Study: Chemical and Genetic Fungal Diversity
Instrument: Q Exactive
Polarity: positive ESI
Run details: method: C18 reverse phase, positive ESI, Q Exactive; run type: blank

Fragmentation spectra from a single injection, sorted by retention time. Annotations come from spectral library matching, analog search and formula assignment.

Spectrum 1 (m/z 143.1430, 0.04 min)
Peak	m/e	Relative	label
1	69.070	10000	C5H9+ loss of C4H10O
2	83.085	5137	C6H11+ loss of C3H8O
3	55.055	4766	C4H7+ loss of C5H12O
4	73.028	3108
5	83.049	2576
6	97.101	2059	C7H13+ loss of C2H6O
7	125.096	1622
8	97.065	1370
9	57.070	1256	C4H9+ loss of C5H10O
10	81.070	1251	C6H9+ loss of C3H10O
11	107.086	1144
12	79.054	1016
13	71.049	787	C4H7O+ loss of C5H12
14	55.018	741
15	67.054	695	C5H7+ loss of C4H12O
16	69.034	593
17	125.060	587
18	85.065	539	C5H9O+ loss of C4H10
19	57.034	495	C3H5O+ loss of C6H14
20	87.044	446
21	125.023	433
22	62.024	399
Result: Ion C9H19O+, likely [M+H]+ of C9H18O; structure open. Estimated probability 0.95.

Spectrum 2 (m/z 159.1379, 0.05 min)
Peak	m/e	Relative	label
1	89.060	10000
2	103.075	5190	C5H11O2+ loss of C4H8
3	57.070	3267	C4H9+
4	55.055	2810	C4H7+
5	81.070	2522	C6H9+ loss of C3H10O2
6	69.070	2488	C5H9+ loss of C4H10O2
7	159.138	2096	precursor
8	71.086	1766	C5H11+ loss of C4H8O2
9	75.044	1309	C3H7O2+ loss of C6H12
10	67.054	1219	C5H7+ loss of C4H12O2
11	71.049	975	C4H7O+ loss of C5H12O
12	117.091	869	C6H13O2+ loss of C3H6
13	83.049	781	C5H7O+ loss of C4H12O
14	95.085	629	C7H11+ loss of C2H8O2
15	83.085	580	C6H11+ loss of C3H8O2
16	97.101	531	C7H13+ loss of C2H6O2
17	59.049	520	C3H7O+
18	97.065	505	C6H9O+ loss of C3H10O
19	53.003	487
20	87.044	479	C4H7O2+ loss of C5H12
21	131.049	464
22	85.028	420
Result: Ion C9H19O2+, likely [M+H]+ of C9H18O2; structure open. Estimated probability 0.99.
Ranked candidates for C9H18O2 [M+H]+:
- Perlargonic acid, CCCCCCCCC(=O)O: 11%
- 7-methyloctanoic acid, CC(C)CCCCCC(=O)O: 9%
- 4-Methyl-octanoic Acid, CCCCC(C)CCC(=O)O: 4%
- other: 76%

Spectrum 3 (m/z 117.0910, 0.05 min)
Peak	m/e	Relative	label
1	89.060	10000	C4H9O2+ loss of C2H4
2	75.044	3950	C3H7O2+ loss of C3H6
3	117.091	3054	precursor
4	55.055	1924	C4H7+ loss of C2H6O2
5	87.044	1737	C4H7O2+ loss of C2H6
6	71.049	1543	C4H7O+ loss of C2H6O
7	69.070	1511	C5H9+ loss of CH4O2
8	57.070	1151	C4H9+ loss of C2H4O2
9	57.034	729	C3H5O+ loss of C3H8O
10	81.070	641	C6H9+ loss of 2 H2O
11	71.086	534	C5H11+ loss of CH2O2
12	59.049	510	C3H7O+ loss of C3H6O
13	99.044	403
14	83.049	322
15	93.037	320
16	53.003	320
17	73.065	311
18	90.063	272
19	115.054	269
Result: Ion C6H13O2+, likely [M+H]+ of C6H12O2; structure open. Estimated probability 0.97.
Ranked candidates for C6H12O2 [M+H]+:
- hexanoate, CCCCCC(=O)O: 36%
- 2-Methylvaleric Acid, CCCC(C)C(=O)O: 11%
- 4-Methylvaleric acid, CC(C)CCC(=O)O: 5%
- 2-ethylbutyric acid, CCC(CC)C(=O)O: 4%
- other: 44%

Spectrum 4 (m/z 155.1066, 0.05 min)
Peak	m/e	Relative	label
1	67.054	10000	C5H7+ loss of C4H8O2
2	109.101	6343	C8H13+ loss of CH2O2
3	95.085	3530	C7H11+ loss of C2H4O2
4	81.070	3240	C6H9+ loss of C3H6O2
5	81.033	2469	C5H5O+ loss of C4H10O
6	57.034	2028	C3H5O+ loss of C6H10O
7	109.028	1986
8	155.106	1978	precursor
9	85.028	1862	C4H5O2+ loss of C5H10
10	55.055	1776	C4H7+
11	71.049	1660	C4H7O+ loss of C5H8O
12	109.065	1482	C7H9O+ loss of C2H6O
13	57.070	1451	C4H9+ loss of C5H6O2
14	85.065	1395	C5H9O+ loss of C4H6O
15	127.112	1307	C8H15O+ loss of CO
16	137.096	1235	C9H13O+ loss of H2O
17	95.049	1185	C6H7O+ loss of C3H8O
18	69.070	1046	C5H9+ loss of C4H6O2
19	71.013	1019	C3H3O2+ loss of C6H12
20	83.085	916	C6H11+ loss of C3H4O2
21	111.080	898	C7H11O+ loss of C2H4O
22	93.070	895	C7H9+ loss of C2H6O2
Result: Ion C9H15O2+, likely [M+H]+ of C9H14O2; structure open. Estimated probability 0.83.

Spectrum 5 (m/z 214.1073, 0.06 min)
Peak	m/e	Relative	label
1	172.097	10000	C8H14NO3+ loss of C2H2O
2	214.107	1648	precursor
3	57.070	1168	C4H9+
4	86.096	757	C5H12N+
5	85.065	739	C5H9O+
6	173.100	500
7	69.070	380
8	154.086	273
9	102.019	271
10	83.085	244
11	129.091	238
12	144.102	205
Result: Ion formula C10H16NO4+; adduct and structure open. Estimated probability 1.00.

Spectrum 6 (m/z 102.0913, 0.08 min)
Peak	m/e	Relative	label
1	102.091	10000	precursor
2	57.070	5635	C4H9+ loss of CH3NO
3	55.055	2698	C4H7+ loss of CH5NO
4	85.028	1929
5	84.081	1655	C5H10N+ loss of H2O
6	75.044	1454
7	83.049	1135
8	57.034	1062	C3H5O+ loss of C2H7N
9	85.065	986	C5H9O+ loss of NH3
10	59.049	873	C3H7O+ loss of C2H5N
11	56.058	414
12	67.054	377	C5H7+ loss of H2O + NH3
13	60.045	322	C2H6NO+ loss of C3H6
14	73.028	306
15	73.052	297
16	74.060	255	C3H8NO+ loss of C2H4
17	84.052	235
18	55.018	234	C3H3O+ loss of C2H9N
19	58.065	225
20	68.997	174
21	56.050	173
22	61.029	164
Result: Ion formula C5H12NO+; adduct and structure open. Estimated probability 1.00.

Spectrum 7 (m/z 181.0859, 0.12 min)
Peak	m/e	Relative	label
1	135.080	10000	C9H11O+ loss of CH2O2
2	181.085	8818	precursor
3	153.091	8462	C9H13O2+ loss of CO
4	107.085	5962	C8H11+ loss of C2H2O3
5	163.075	4290	C10H11O2+ loss of H2O
6	93.070	4175	C7H9+ loss of C3H4O3
7	79.054	3303	C6H7+
8	135.117	3088
9	121.101	3042
10	97.065	2717	C6H9O+ loss of C4H4O2
11	81.070	2620	C6H9+
12	121.065	2568	C8H9O+ loss of C2H4O2
13	111.080	2306	C7H11O+ loss of C3H2O2
14	83.049	2301	C5H7O+ loss of C5H6O2
15	163.039	2225
16	163.111	2198
17	95.049	2146	C6H7O+ loss of C4H6O2
18	67.054	2129	C5H7+
19	111.044	2120	C6H7O2+ loss of C4H6O
20	95.085	2103	C7H11+ loss of C3H2O3
21	135.044	1885	C8H7O2+ loss of C2H6O
22	123.044	1824	C7H7O2+ loss of C3H6O
Result: Ion formula C10H13O3+; adduct and structure open. Estimated probability 1.00.

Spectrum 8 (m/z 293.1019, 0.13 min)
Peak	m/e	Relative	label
1	257.081	10000	C15H13O4+ loss of 2 H2O
2	275.091	2888	C15H15O5+ loss of H2O
3	229.086	2627	C14H13O3+ loss of CH2O2 + H2O
4	258.084	1052
5	201.091	928	C13H13O2+ loss of C2H4O4
6	81.070	649
7	239.070	381	C15H11O3+ loss of 3 H2O
8	275.200	355
9	246.084	342
10	231.101	340	C14H15O3+ loss of CH2O3
11	219.064	340
12	197.059	291
13	293.103	287	precursor
14	213.091	285	C14H13O2+ loss of CH4O4
15	83.085	275
16	145.101	264
17	211.075	259	C14H11O2+ loss of CH6O4
18	203.107	238	C13H15O2+ loss of C2H2O4
19	247.096	237
20	191.106	233
21	67.054	231
22	97.065	226
Result: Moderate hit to Altenuene, COc1cc(O)c2c(c1)C1=CC(O)C(O)CC1(C)OC2=O; C15H16O6 as [M+H]+. The formula is firmer than the structure. Belongs to Organoheterocyclic compounds / Benzopyrans.

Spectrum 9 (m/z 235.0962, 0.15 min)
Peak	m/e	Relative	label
1	217.085	10000	C13H13O3+ loss of H2O
2	193.049	7111	C10H9O4+ loss of C3H6
3	207.065	6767	C11H11O4+ loss of C2H4
4	235.096	6662	precursor
5	189.091	4778	C12H13O2+ loss of CH2O2
6	217.050	4682
7	175.075	4637	C11H11O2+ loss of C2H4O2
8	179.106	3486	C11H15O2+ loss of C2O2
9	191.070	3350	C11H11O3+ loss of C2H4O
10	57.070	2980	C4H9+
11	161.096	2901	C11H13O+ loss of C2H2O3
12	189.054	2698	C11H9O3+ loss of C2H6O
13	95.085	2200	C7H11+
14	185.059	2003	C12H9O2+ loss of CH6O2
15	161.060	1427	C10H9O2+ loss of C3H6O2
16	81.070	1360	C6H9+
17	189.128	1205
18	174.067	1173	C11H10O2+•
19	163.075	1106	C10H11O2+ loss of C3H4O2
20	67.054	1091	C5H7+
21	165.055	1074	C9H9O3+ loss of C4H6O
22	83.013	1048	C4H3O2+
Result: Ion formula C13H15O4+; adduct and structure open. Estimated probability 1.00.

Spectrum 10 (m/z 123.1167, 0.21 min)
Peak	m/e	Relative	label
1	81.070	10000	C6H9+ loss of C3H6
2	123.117	3535	precursor
3	67.054	3359	C5H7+ loss of C4H8
4	95.049	2437
5	79.054	2275	C6H7+ loss of C3H8
6	95.085	1002	C7H11+ loss of C2H4
7	55.055	572	C4H7+ loss of C5H8
8	82.052	562
9	82.073	395
10	105.033	333
11	57.070	321
12	96.044	234
13	53.039	210
14	69.070	203
Result: Ion formula C9H15+; adduct and structure open. Estimated probability 0.98.

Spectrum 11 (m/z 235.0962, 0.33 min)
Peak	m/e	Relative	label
1	217.086	10000	C13H13O3+ loss of H2O
2	235.096	6597	precursor
3	189.091	5122	C12H13O2+ loss of CH2O2
4	211.941	2944
5	175.075	2876	C11H11O2+ loss of C2H4O2
6	193.930	2458
7	161.096	1736	C11H13O+ loss of C2H2O3
8	185.060	1627	C12H9O2+ loss of CH6O2
9	207.065	1512	C11H11O4+ loss of C2H4
10	174.067	968
11	193.049	853	C10H9O4+ loss of C3H6
12	188.924	845
13	191.070	818	C11H11O3+ loss of C2H4O
14	217.050	728
15	218.089	691
16	193.085	689	C11H13O3+ loss of C2H2O
17	208.014	654
18	217.959	608
19	179.107	563	C11H15O2+ loss of C2O2
20	191.107	529	C12H15O2+ loss of CO2
21	57.070	438	C4H9+
22	212.964	370
Result: Ion C13H15O4+, likely [M+H]+ of C13H14O4; structure open. Estimated probability 0.84.

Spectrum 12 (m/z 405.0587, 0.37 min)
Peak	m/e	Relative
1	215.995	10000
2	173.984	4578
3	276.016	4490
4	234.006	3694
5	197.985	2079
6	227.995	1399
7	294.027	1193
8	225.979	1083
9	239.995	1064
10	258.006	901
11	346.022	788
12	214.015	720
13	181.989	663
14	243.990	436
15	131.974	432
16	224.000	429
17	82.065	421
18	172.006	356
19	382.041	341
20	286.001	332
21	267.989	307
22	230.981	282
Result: No annotation.

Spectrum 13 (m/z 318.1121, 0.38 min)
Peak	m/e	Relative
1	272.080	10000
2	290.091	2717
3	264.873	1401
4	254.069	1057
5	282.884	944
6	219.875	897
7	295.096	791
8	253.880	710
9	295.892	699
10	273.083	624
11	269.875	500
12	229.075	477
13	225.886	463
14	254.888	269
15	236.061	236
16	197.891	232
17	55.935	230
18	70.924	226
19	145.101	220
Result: Not annotated.

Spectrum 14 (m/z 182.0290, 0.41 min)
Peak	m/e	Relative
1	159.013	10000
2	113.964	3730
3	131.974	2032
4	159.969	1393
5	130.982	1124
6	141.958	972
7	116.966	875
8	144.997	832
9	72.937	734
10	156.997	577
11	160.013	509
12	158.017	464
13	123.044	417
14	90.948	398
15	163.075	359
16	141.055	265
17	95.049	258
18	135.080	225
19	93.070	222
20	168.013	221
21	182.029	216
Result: Not annotated.

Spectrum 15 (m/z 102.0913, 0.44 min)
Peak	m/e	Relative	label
1	102.091	10000	precursor
2	57.070	4702	C4H9+ loss of CH3NO
3	84.081	1639	C5H10N+ loss of H2O
4	85.028	903
5	85.065	772	C5H9O+ loss of NH3
6	73.052	339
7	67.054	328	C5H7+ loss of H2O + NH3
8	60.045	271	C2H6NO+ loss of C3H6
9	57.034	247	C3H5O+ loss of C2H7N
10	58.065	149
11	55.054	136
12	58.073	111
13	56.965	108
14	74.060	105
Result: Ion formula C5H12NO+; adduct and structure open. Estimated probability 1.00.

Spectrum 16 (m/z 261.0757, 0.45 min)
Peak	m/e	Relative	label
1	261.076	10000	precursor
2	177.091	3420	C11H13O2+ loss of C3O3
3	205.086	2866	C12H13O3+ loss of C2O2
4	217.086	1285	C13H13O3+ loss of CO2
5	219.065	1188	C12H11O4+ loss of C2H2O
6	243.065	912	C14H11O4+ loss of H2O
7	57.070	886
8	187.075	775	C12H11O2+ loss of C2H2O3
9	233.081	768	C13H13O4+ loss of CO
10	215.070	655	C13H11O3+ loss of CH2O2
11	205.121	436
12	216.018	356
13	191.071	292	C11H11O3+ loss of C3H2O2
14	237.909	223
15	206.089	202
16	219.173	190
17	163.111	187
18	161.132	180
19	178.094	176
20	119.085	159
21	105.070	150	C8H9+
22	145.101	148	C11H13+
Result: Ion C14H13O5+, likely [M+H]+ of C14H12O5; structure open. Estimated probability 0.72.
Ranked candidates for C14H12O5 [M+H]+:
- COc1cc(O)c2c(=O)oc3c(c2c1)C(=O)CC3C: 6%
- 1-deoxyrubralactone, COc1cc(O)c2c(=O)oc3c(c2c1)C(C)CC3=O: 6%
- 6-hydroxy-2,3,8-trimethyl-4-oxochromene-5,7-dicarbaldehyde, Cc1oc2c(C)c(C=O)c(O)c(C=O)c2c(=O)c1C: 4%
- other: 84%

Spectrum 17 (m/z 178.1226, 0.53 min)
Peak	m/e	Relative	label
1	178.122	10000	precursor
2	119.049	3943	C8H7O+ loss of C3H9N
3	58.065	1753	C3H8N+
4	161.060	876
5	91.054	807	C7H7+ loss of C4H9NO
6	133.065	585	C9H9O+ loss of C2H7N
7	105.070	518	C8H9+ loss of C3H7NO
8	95.049	502	C6H7O+ loss of C5H9N
9	160.075	432
10	135.044	308
11	137.060	302
12	133.101	268	C10H13+ loss of CH3NO
13	150.091	232	C9H12NO+ loss of C2H4
14	119.085	230	C9H11+ loss of C2H5NO
15	151.075	218
16	136.076	204	C8H10NO+ loss of C3H6
17	155.975	198
18	93.070	181	C7H9+ loss of C4H7NO
19	107.049	177	C7H7O+ loss of C4H9N
20	121.101	173	C9H13+ loss of C2H3NO
21	161.096	171	C11H13O+ loss of NH3
22	121.065	156
Result: Ion formula C11H16NO+; adduct and structure open. Estimated probability 0.96.
Ranked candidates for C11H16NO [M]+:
- (2-formylphenyl)methyl-trimethylazanium, C[N+](C)(C)Cc1ccccc1C=O: 25%
- trimethyl(phenacyl)azanium, C[N+](C)(C)CC(=O)c1ccccc1: 4%
- (3-formylphenyl)methyl-trimethylazanium, C[N+](C)(C)Cc1cccc(C=O)c1: 3%
- other: 68%

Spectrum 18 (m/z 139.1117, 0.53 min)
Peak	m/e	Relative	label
1	139.112	10000	precursor
2	97.065	8887	C6H9O+ loss of C3H6
3	83.049	7236	C5H7O+ loss of C4H8
4	93.070	6567	C7H9+ loss of C2H6O
5	116.966	4888
6	79.054	3748	C6H7+ loss of C3H8O
7	121.028	3381
8	95.085	3018	C7H11+ loss of C2H4O
9	69.070	2568	C5H9+ loss of C4H6O
10	81.033	2379	C5H5O+ loss of C4H10
11	111.080	2335	C7H11O+ loss of C2H4
12	121.101	2273	C9H13+ loss of H2O
13	81.070	2228	C6H9+ loss of C3H6O
14	95.049	2183	C6H7O+ loss of C3H8
15	56.965	2134
16	55.054	2114	C4H7+ loss of C5H8O
17	121.065	1976
18	67.054	1935	C5H7+ loss of C4H8O
19	111.044	1781
20	74.096	1711
21	57.034	1221	C3H5O+ loss of C6H10
22	69.033	1190	C4H5O+ loss of C5H10
Result: Ion formula C9H15O+; adduct and structure open. Estimated probability 1.00.

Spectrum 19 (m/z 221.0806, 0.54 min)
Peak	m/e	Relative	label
1	221.080	10000	precursor
2	175.075	4475	C11H11O2+ loss of CH2O2
3	203.070	2460	C12H11O3+ loss of H2O
4	57.070	1610	C4H9+
5	161.096	1567
6	175.111	1155
7	147.080	1063	C10H11O+ loss of C2H2O3
8	193.086	1013	C11H13O3+ loss of CO
9	165.091	975	C10H13O2+ loss of C2O2
10	203.106	939
11	119.049	893	C8H7O+
12	161.060	892	C10H9O2+ loss of C2H4O2
13	58.065	887
14	178.122	859
15	133.101	822	C10H13+ loss of C2O4
16	90.976	814
17	111.044	779	C6H7O2+
18	174.985	760
19	119.085	759	C9H11+
20	198.001	684
21	147.116	639
22	158.012	633
Result: Ion formula C12H13O4+; adduct and structure open. Estimated probability 0.99.

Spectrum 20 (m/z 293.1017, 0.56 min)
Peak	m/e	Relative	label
1	257.081	10000	C15H13O4+ loss of 2 H2O
2	275.091	2671	C15H15O5+ loss of H2O
3	229.089	2021
4	258.084	1038
5	247.083	847
6	201.091	717	C13H13O2+ loss of C2H4O4
7	228.913	695
8	239.070	688	C15H11O3+ loss of 3 H2O
9	211.077	510
10	213.091	506	C14H13O2+ loss of CH4O4
11	231.101	461	C14H15O3+ loss of CH2O3
12	197.060	443	C13H9O2+ loss of C2H8O4
13	288.053	404
14	200.919	364
15	276.094	362
16	243.064	325
17	270.042	324
18	246.923	316
19	95.086	284
20	215.071	276
21	242.057	273
Result: Altenuene, COc1cc(O)c2c(c1)C1=CC(O)C(O)CC1(C)OC2=O; C15H16O6, [M+H]+. No standard was run. Estimated probability 0.91.
Ranked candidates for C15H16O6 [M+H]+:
- Altenuene, COc1cc(O)c2c(c1)C1=CC(O)C(O)CC1(C)OC2=O: 91%
- other: 9%

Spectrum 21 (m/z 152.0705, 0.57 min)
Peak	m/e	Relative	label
1	110.060	10000	C6H8NO+ loss of C2H2O
2	111.044	1554	C6H7O2+ loss of C2H3N
3	152.070	1537	precursor
4	107.085	1048
5	125.060	966	C7H9O2+ loss of HCN
6	93.070	818	C7H9+ loss of CHNO2
7	128.986	755
8	83.049	701	C5H7O+ loss of C3H3NO
9	79.054	649	C6H7+ loss of C2H3NO2
10	81.033	558	C5H5O+ loss of C3H5NO
11	105.070	532
12	135.080	525
13	111.080	503
14	95.049	497	C6H7O+ loss of C2H3NO
15	81.070	466	C6H9+ loss of C2HNO2
16	109.065	447	C7H9O+ loss of HNCO
17	67.054	429	C5H7+ loss of C3H3NO2
18	129.986	411
19	134.060	410	C8H8NO+ loss of H2O
20	111.063	399
21	111.968	396
22	95.085	376
Result: Ion formula C8H10NO2+; adduct and structure open. Estimated probability 1.00.

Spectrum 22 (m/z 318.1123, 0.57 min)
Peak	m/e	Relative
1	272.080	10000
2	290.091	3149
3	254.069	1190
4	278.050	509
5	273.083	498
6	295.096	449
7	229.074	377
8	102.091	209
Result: No confident match or formula.

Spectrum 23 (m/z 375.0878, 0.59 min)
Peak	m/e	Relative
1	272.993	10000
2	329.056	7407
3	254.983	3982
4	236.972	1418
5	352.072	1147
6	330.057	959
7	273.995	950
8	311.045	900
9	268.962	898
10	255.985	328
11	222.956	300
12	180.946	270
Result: Unknown.

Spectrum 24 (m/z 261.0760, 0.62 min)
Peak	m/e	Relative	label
1	261.076	10000	precursor
2	177.091	3159	C11H13O2+ loss of C3O3
3	205.086	2661	C12H13O3+ loss of C2O2
4	217.086	1158	C13H13O3+ loss of CO2
5	219.065	1003	C12H11O4+ loss of C2H2O
6	57.070	811
7	243.065	804	C14H11O4+ loss of H2O
8	187.075	790	C12H11O2+ loss of C2H2O3
9	233.081	696	C13H13O4+ loss of CO
10	216.018	644
11	215.070	600	C13H11O3+ loss of CH2O2
12	205.122	465
13	191.071	302	C11H11O3+ loss of C3H2O2
14	90.977	222
15	237.907	214
16	198.007	213
17	178.094	210
18	149.096	201
19	105.070	186	C8H9+
20	161.133	176
21	206.090	171
22	163.111	166
Result: Ion C14H13O5+, likely [M+H]+ of C14H12O5; structure open. Estimated probability 0.72.
Ranked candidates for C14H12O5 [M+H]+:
- COc1cc(O)c2c(=O)oc3c(c2c1)C(=O)CC3C: 6%
- 1-deoxyrubralactone, COc1cc(O)c2c(=O)oc3c(c2c1)C(C)CC3=O: 6%
- 6-hydroxy-2,3,8-trimethyl-4-oxochromene-5,7-dicarbaldehyde, Cc1oc2c(C)c(C=O)c(O)c(C=O)c2c(=O)c1C: 4%
- other: 84%

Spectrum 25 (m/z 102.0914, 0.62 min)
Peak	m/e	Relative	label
1	102.091	10000	precursor
2	57.070	4546	C4H9+ loss of CH3NO
3	84.081	1647	C5H10N+ loss of H2O
4	85.028	1120
5	85.065	734	C5H9O+ loss of NH3
6	67.054	318	C5H7+ loss of H2O + NH3
7	73.052	291
8	60.045	273	C2H6NO+ loss of C3H6
9	57.034	250	C3H5O+ loss of C2H7N
10	56.965	192
11	58.065	177
12	58.073	117
13	79.018	113
14	55.055	105
15	74.060	94
Result: Ion formula C5H12NO+; adduct and structure open. Estimated probability 1.00.
